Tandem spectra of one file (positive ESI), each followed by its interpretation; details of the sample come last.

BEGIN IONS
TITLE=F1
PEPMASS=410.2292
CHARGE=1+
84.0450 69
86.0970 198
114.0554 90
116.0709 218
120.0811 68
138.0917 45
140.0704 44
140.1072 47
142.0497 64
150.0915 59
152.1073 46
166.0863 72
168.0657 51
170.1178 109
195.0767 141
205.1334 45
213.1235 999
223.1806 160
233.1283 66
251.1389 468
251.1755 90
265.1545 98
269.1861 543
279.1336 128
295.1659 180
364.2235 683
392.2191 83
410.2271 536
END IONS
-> C20H32N3O6+; most likely C20H31N3O6 as [M+H]+. No structure assigned. (p = 0.97). Eluted at 4.6 min.
Peak assignments: 410.2271 precursor; 392.2191 C20H30N3O5+; 364.2235 C19H30N3O4+; 295.1659 C15H23N2O4+; 279.1336 C14H19N2O4+; 269.1861 C14H25N2O3+; 265.1545 C14H21N2O3+; 251.1755 C14H23N2O2+; 251.1389 C13H19N2O3+; 233.1283 C13H17N2O2+; 223.1806 C13H23N2O+; 213.1235 C10H17N2O3+; 205.1334 C12H17N2O+; 195.0767 C9H11N2O3+; 170.1178 C9H16NO2+; 168.0657 C8H10NO3+; 166.0863 C9H12NO2+; 152.1073 C9H14NO+; 150.0915 C9H12NO+; 142.0497 C6H8NO3+; 140.1072 C8H14NO+; 140.0704 C7H10NO2+; 138.0917 C8H12NO+; 120.0811 C8H10N+; 116.0709 C5H10NO2+; 114.0554 C5H8NO2+; 86.0970 C5H12N+; 84.0450 C4H6NO+

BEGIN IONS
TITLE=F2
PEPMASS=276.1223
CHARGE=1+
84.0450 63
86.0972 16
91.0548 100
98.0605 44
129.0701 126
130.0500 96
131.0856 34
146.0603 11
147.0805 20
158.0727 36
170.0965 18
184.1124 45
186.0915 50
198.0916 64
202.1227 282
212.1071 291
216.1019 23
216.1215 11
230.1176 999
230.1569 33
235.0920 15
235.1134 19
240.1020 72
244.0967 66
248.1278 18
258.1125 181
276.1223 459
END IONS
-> Ion formula probably C15H18NO4+. (p = 0.74). Eluted at 4.5 min.
Peak assignments: 276.1223 precursor; 258.1125 C15H16NO3+; 244.0967 C14H14NO3+; 240.1020 C15H14NO2+; 230.1176 C14H16NO2+; 212.1071 C14H14NO+; 202.1227 C13H16NO+; 198.0916 C13H12NO+; 186.0915 C12H12NO+; 184.1124 C13H14N+; 130.0500 C5H8NO3+; 129.0701 C10H9+; 98.0605 C5H8NO+; 91.0548 C7H7+; 84.0450 C4H6NO+

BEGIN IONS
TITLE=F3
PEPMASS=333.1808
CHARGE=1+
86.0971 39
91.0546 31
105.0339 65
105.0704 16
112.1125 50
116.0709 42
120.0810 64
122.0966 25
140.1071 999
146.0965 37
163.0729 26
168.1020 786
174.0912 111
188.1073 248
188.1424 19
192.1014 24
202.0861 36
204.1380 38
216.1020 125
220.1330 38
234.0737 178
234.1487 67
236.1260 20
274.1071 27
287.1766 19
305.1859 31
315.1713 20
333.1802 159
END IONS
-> C18H25N2O4+; most likely C18H24N2O4 as [M+H]+. No structure assigned. (p = 0.97). Eluted at 4.6 min.
Peak assignments: 333.1802 precursor; 234.1487 C14H20NO2+; 216.1020 C13H14NO2+; 188.1073 C12H14NO+; 174.0912 C11H12NO+; 168.1020 C9H14NO2+; 140.1071 C8H14NO+; 120.0810 C8H10N+; 116.0709 C5H10NO2+; 112.1125 C7H14N+; 105.0339 C7H5O+

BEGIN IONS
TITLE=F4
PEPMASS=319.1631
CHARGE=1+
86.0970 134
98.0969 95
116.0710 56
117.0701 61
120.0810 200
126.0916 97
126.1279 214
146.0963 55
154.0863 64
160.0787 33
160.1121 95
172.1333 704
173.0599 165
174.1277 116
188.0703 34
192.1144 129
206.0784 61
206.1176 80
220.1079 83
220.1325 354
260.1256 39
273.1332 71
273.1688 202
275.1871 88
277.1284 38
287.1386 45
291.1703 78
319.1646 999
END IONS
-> The ion is C15H24N2NaO4+. Another ion of the same compound would help confirm this. (p = 0.91). Eluted at 4.8 min.
Peak assignments: 319.1646 precursor; 273.1332 C14H20NNaO3+•; 260.1256 C13H19NNaO3+; 220.1325 C13H18NO2+; 206.1176 C12H16NO2+; 206.0784 C9H13NNaO3+; 192.1144 C12H16O2+•; 174.1277 C12H16N+; 173.0599 C11H9O2+; 172.1333 C9H18NO2+; 160.1121 C11H14N+; 154.0863 C8H12NO2+; 146.0963 C10H12N+; 126.1279 C8H16N+; 126.0916 C7H12NO+; 120.0810 C8H10N+; 117.0701 C9H9+; 116.0710 C5H10NO2+; 98.0969 C6H12N+; 86.0970 C5H12N+

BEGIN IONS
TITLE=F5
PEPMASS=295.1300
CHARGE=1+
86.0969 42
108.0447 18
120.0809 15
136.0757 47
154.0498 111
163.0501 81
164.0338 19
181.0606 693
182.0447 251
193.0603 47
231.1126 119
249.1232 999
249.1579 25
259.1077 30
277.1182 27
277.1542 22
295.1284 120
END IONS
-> C14H19N2O5+; most likely C14H18N2O5 as [M+H]+. No structure assigned. Likely class: Carboxylic acids and derivatives. (p = 1.00). Eluted at 4.4 min.
Peak assignments: 295.1284 precursor; 249.1232 C13H17N2O3+; 231.1126 C13H15N2O2+; 193.0603 C9H9N2O3+; 182.0447 C8H8NO4+; 181.0606 C8H9N2O3+; 163.0501 C8H7N2O2+; 154.0498 C7H8NO3+; 136.0757 C8H10NO+; 86.0969 C5H12N+

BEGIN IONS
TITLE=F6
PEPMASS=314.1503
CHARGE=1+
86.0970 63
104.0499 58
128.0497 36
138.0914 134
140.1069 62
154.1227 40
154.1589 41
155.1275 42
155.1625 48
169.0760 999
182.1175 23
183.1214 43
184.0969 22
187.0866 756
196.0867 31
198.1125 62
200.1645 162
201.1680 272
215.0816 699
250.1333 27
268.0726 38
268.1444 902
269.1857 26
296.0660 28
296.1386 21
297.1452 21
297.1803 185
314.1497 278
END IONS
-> C17H20N3O3+; most likely C17H19N3O3 as [M+H]+. No structure assigned. (p = 0.93). Eluted at 4.8 min.
Peak assignments: 314.1497 precursor; 268.1444 C16H18N3O+; 215.0816 C12H11N2O2+; 198.1125 C10H16NO3+; 187.0866 C11H11N2O+; 169.0760 C11H9N2+; 140.1069 C8H14NO+; 138.0914 C8H12NO+; 104.0499 C7H6N+; 86.0970 C5H12N+

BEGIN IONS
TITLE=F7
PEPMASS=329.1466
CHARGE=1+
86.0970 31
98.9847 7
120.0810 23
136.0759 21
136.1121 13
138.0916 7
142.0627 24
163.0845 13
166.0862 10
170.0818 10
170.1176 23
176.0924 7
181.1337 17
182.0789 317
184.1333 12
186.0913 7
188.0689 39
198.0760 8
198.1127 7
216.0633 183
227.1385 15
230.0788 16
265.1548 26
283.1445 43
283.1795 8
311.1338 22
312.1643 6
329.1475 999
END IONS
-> C16H22N2NaO4+; most likely C16H22N2O4 as [M+Na]+. No structure assigned. Likely class: Carboxylic acids and derivatives. (p = 0.99). Eluted at 4.5 min.
Peak assignments: 329.1475 precursor; 265.1548 C14H21N2O3+; 230.0788 C11H13NNaO3+; 227.1385 C11H19N2O3+; 216.0633 C10H11NNaO3+; 188.0689 C9H11NNaO2+; 182.0789 C7H13NNaO3+; 181.1337 C10H17N2O+; 170.1176 C9H16NO2+; 163.0845 C7H12N2NaO+; 142.0627 C8H9NNa+; 136.1121 C9H14N+; 136.0759 C8H10NO+; 120.0810 C8H10N+; 86.0970 C5H12N+

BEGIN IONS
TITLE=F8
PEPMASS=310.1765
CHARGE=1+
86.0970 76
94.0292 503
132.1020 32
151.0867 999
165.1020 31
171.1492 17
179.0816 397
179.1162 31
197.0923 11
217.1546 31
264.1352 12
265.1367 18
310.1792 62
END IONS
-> Best formula C15H23N3O4 as [M+H]+; not identified further. Eluted at 4.6 min.
Peak assignments: 310.1792 precursor; 179.0816 C9H11N2O2+; 151.0867 C8H11N2O+; 94.0292 C5H4NO+; 86.0970 C5H12N+

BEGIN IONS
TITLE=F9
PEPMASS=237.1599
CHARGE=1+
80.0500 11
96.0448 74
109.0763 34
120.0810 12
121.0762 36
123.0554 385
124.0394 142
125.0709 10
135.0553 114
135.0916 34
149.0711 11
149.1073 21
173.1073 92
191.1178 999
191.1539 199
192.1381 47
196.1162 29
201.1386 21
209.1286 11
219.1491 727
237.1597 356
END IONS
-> The ion is C13H21N2O2+. (p = 0.99). Eluted at 4.8 min.
Peak assignments: 237.1597 precursor; 219.1491 C13H19N2O+; 192.1381 C12H18NO+; 191.1539 C12H19N2+; 191.1178 C11H15N2O+; 173.1073 C11H13N2+; 135.0553 C7H7N2O+; 124.0394 C6H6NO2+; 123.0554 C6H7N2O+; 96.0448 C5H6NO+

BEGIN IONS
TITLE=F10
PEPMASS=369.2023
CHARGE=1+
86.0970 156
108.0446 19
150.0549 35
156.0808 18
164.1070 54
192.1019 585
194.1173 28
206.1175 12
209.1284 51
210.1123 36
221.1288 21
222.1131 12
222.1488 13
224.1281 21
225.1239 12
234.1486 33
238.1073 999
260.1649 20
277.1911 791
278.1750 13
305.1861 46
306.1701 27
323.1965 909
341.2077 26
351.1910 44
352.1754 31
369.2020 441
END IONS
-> C18H29N2O6+; most likely C18H28N2O6 as [M+H]+. No structure assigned. (p = 1.00). Eluted at 4.4 min.
Peak assignments: 369.2020 precursor; 351.1910 C18H27N2O5+; 323.1965 C17H27N2O4+; 305.1861 C17H25N2O3+; 277.1911 C16H25N2O2+; 238.1073 C12H16NO4+; 209.1284 C11H17N2O2+; 192.1019 C11H14NO2+; 164.1070 C10H14NO+; 86.0970 C5H12N+

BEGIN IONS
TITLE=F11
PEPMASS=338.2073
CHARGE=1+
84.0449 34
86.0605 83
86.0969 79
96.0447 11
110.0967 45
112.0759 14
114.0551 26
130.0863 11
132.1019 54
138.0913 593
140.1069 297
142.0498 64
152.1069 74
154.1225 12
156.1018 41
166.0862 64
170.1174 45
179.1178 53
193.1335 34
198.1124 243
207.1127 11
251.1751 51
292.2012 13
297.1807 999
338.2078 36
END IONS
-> The ion is C17H28N3O4+. Another ion of the same compound would help confirm this. (p = 0.91). Eluted at 4.9 min.
Peak assignments: 338.2078 precursor; 297.1807 C15H25N2O4+; 251.1751 C14H23N2O2+; 198.1124 C10H16NO3+; 179.1178 C10H15N2O+; 170.1174 C9H16NO2+; 166.0862 C9H12NO2+; 156.1018 C8H14NO2+; 152.1069 C9H14NO+; 142.0498 C6H8NO3+; 140.1069 C8H14NO+; 138.0913 C8H12NO+; 132.1019 C6H14NO2+; 110.0967 C7H12N+; 86.0969 C5H12N+; 86.0605 C4H8NO+

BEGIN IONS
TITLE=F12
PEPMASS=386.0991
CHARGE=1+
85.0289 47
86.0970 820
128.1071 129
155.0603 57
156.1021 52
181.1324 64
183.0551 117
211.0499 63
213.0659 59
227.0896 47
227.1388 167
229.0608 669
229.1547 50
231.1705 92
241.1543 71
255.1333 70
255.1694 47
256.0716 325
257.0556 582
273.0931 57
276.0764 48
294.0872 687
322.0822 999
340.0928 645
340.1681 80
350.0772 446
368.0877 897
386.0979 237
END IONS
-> C18H16N3O7+; most likely C18H15N3O7 as [M+H]+. No structure assigned. (p = 0.99). Eluted at 4.8 min.
Candidates for C18H15N3O7 [M+H]+, with the chance of each: O=C(O)CCC(NC(=O)c1nc(C(=O)O)cc2c1[nH]c1ccccc12)C(=O)O (in silico), p=0.18; other, p=0.82
Peak assignments: 386.0979 precursor; 368.0877 C18H14N3O6+; 350.0772 C18H12N3O5+; 340.0928 C17H14N3O5+; 322.0822 C17H12N3O4+; 294.0872 C16H12N3O3+; 276.0764 C16H10N3O2+; 257.0556 C13H9N2O4+; 256.0716 C13H10N3O3+; 229.0608 C12H9N2O3+; 213.0659 C12H9N2O2+; 211.0499 C12H7N2O2+; 183.0551 C11H7N2O+; 155.0603 C10H7N2+; 85.0289 C4H5O2+

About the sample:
Mass spectrometer: Q Exactive
Run details: medium: iron-supplemented medium; run type: medium control; extract: PPL SPE, acidified to pH 2
Data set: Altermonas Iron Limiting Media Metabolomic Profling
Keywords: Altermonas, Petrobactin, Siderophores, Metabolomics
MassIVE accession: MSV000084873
